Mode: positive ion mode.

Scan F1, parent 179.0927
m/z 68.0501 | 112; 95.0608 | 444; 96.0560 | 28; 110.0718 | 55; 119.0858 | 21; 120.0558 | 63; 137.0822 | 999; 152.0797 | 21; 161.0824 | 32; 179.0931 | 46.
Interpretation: Ion formula C8H11N4O+; adduct and structure open. Estimated probability 1.00. RT = 4 s.
Assigned peaks: 68.0501 C4H6N+ (loss of C4H5N3O); 95.0608 C5H7N2+ (loss of C3H4N2O); 110.0718 C5H8N3+ (loss of C3H3NO); 120.0558 C6H6N3+ (loss of C2H5NO); 137.0822 C6H9N4+ (loss of C2H2O); 179.0931 C8H11N4O+ precursor

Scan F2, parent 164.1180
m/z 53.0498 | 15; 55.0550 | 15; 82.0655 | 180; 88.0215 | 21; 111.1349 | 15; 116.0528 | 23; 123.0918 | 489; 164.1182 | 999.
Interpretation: Ion formula C9H14N3+; adduct and structure open. Estimated probability 1.00. RT = 12 s.
Assigned peaks: 82.0655 C5H8N+ (loss of C4H6N2); 123.0918 C7H11N2+ (loss of C2H3N); 164.1182 C9H14N3+ precursor

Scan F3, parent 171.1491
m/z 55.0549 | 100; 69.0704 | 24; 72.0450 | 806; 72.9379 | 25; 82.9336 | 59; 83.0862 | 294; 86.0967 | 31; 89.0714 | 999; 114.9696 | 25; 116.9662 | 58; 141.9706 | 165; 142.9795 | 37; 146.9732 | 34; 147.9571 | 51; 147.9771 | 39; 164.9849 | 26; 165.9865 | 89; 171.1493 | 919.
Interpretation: Likely formula C9H18N2O ([M+H]+, ion C9H19N2O+). Estimated probability 0.92. RT = 45 s.
Ranked candidates for C9H18N2O [M+H]+: 37% 3-Cyclohexyl-1,1-dimethylurea, CN(C)C(=O)NC1CCCCC1; 63% something else
Assigned peaks: 55.0549 C4H7+ (loss of C5H12N2O); 72.0450 C3H6NO+ (loss of C6H13N); 83.0862 C6H11+ (loss of C3H8N2O); 89.0714 C3H9N2O+ (loss of C6H10); 171.1493 C9H19N2O+ precursor

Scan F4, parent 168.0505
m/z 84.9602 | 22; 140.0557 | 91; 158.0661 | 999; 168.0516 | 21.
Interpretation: No annotation. RT = 54 s

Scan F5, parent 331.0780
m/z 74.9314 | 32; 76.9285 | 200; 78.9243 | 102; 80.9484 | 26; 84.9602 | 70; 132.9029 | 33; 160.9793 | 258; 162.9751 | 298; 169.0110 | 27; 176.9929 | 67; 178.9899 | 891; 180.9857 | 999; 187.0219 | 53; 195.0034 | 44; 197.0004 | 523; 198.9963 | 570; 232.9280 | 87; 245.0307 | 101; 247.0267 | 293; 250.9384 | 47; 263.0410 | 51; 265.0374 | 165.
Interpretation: Unknown. RT = 62 s

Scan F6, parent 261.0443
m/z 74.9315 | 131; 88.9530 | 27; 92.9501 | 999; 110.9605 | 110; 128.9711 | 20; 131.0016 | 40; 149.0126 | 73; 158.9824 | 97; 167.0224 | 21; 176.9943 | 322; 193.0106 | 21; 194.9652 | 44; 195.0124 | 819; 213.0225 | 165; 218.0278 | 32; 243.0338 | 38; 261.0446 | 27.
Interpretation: No annotation. RT = 63 s

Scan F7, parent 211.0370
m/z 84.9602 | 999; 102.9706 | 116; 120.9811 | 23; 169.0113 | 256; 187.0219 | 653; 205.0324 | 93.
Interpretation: Not annotated. RT = 73 s

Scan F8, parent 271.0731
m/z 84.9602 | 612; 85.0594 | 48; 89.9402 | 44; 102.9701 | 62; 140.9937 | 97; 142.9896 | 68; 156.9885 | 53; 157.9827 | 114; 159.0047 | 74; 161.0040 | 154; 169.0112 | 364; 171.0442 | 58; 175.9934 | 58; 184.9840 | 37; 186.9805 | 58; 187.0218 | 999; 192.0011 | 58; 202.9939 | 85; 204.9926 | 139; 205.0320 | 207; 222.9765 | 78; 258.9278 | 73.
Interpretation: No annotation. RT = 76 s

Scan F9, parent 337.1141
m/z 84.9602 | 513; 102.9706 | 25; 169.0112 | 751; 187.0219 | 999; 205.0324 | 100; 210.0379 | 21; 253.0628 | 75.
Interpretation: No confident match or formula. RT = 81 s

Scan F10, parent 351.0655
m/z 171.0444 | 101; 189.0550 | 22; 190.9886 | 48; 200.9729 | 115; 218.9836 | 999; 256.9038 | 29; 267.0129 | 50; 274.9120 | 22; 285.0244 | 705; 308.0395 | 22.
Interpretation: No confident match or formula. RT = 84 s

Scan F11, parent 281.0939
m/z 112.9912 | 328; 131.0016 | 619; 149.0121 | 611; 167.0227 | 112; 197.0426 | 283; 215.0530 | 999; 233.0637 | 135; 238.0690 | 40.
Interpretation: Unassigned. RT = 88 s

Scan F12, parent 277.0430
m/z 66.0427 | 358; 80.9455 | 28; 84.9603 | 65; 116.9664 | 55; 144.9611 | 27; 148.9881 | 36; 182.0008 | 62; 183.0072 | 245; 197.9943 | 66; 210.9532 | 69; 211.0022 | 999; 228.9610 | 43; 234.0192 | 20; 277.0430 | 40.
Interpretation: Unassigned. RT = 88 s

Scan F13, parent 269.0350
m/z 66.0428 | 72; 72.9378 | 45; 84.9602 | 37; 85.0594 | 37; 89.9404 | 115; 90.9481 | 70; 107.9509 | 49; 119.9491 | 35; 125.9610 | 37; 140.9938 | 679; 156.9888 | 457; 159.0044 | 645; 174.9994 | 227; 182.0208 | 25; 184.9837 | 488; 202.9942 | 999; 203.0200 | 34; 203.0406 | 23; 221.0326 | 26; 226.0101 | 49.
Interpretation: No confident match or formula. RT = 105 s

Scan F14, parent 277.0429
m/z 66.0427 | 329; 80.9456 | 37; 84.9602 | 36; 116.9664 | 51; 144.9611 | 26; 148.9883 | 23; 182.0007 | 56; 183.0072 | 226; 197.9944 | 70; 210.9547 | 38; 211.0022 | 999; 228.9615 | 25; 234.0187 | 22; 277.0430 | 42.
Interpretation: Not annotated. RT = 105 s

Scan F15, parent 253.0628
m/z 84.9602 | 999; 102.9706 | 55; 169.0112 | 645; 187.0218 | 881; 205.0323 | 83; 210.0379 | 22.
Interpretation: Not annotated. RT = 107 s

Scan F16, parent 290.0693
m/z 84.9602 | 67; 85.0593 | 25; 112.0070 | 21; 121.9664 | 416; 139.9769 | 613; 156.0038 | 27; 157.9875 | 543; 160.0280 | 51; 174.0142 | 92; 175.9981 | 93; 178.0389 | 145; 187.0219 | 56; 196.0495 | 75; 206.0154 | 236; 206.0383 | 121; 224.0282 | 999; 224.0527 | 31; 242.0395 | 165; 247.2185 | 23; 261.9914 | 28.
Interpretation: No annotation. RT = 107 s

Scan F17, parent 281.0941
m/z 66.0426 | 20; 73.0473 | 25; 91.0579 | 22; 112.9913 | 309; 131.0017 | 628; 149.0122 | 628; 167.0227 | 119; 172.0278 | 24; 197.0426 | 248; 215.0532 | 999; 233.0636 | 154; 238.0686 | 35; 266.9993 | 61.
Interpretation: Unassigned. RT = 110 s

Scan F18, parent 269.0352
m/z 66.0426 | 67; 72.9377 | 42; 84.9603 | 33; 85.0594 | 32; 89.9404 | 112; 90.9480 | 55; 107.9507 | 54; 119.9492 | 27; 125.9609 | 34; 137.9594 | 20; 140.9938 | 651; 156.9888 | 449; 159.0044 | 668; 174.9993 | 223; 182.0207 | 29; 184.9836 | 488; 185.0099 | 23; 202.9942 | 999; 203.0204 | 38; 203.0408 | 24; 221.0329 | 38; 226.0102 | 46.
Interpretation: No annotation. RT = 111 s

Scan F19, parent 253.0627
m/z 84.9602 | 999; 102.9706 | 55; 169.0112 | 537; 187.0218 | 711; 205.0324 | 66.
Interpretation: No confident match or formula. RT = 113 s

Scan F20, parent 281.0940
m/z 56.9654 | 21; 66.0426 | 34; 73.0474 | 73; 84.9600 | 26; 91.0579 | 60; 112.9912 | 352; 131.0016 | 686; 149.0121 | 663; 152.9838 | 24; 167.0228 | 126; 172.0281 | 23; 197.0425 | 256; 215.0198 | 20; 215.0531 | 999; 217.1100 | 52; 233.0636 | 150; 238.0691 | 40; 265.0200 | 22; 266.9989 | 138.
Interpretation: No annotation. RT = 116 s

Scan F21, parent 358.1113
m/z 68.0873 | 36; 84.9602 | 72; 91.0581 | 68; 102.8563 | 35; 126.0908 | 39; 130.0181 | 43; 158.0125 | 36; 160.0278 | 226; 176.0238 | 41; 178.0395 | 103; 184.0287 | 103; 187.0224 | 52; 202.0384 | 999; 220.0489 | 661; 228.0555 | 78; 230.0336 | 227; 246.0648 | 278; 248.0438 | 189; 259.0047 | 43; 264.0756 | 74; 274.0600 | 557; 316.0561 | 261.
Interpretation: No confident match or formula. RT = 118 s

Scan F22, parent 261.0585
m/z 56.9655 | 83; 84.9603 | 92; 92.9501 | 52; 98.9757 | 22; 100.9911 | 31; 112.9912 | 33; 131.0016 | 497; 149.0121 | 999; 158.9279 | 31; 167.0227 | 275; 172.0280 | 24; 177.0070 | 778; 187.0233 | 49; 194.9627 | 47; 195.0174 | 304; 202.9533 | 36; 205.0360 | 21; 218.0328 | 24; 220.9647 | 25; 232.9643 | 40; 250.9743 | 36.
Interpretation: No annotation. RT = 130 s

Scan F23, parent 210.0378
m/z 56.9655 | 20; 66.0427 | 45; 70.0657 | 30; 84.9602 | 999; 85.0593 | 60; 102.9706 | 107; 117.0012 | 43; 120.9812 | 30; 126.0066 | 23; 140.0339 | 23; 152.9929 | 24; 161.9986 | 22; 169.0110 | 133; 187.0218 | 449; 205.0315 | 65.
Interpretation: No annotation. RT = 133 s

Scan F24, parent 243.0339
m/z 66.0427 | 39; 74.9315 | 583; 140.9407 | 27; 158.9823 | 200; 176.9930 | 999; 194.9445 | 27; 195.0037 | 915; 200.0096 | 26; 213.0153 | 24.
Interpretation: Unknown. RT = 133 s

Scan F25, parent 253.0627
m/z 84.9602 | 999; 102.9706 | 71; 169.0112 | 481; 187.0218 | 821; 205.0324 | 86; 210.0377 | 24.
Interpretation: Unknown. RT = 134 s

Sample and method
Organism: Rivularia sp.
Instrument: Q Exactive HF
Run details: material: cyanobacterial biofilm crude extract
Title: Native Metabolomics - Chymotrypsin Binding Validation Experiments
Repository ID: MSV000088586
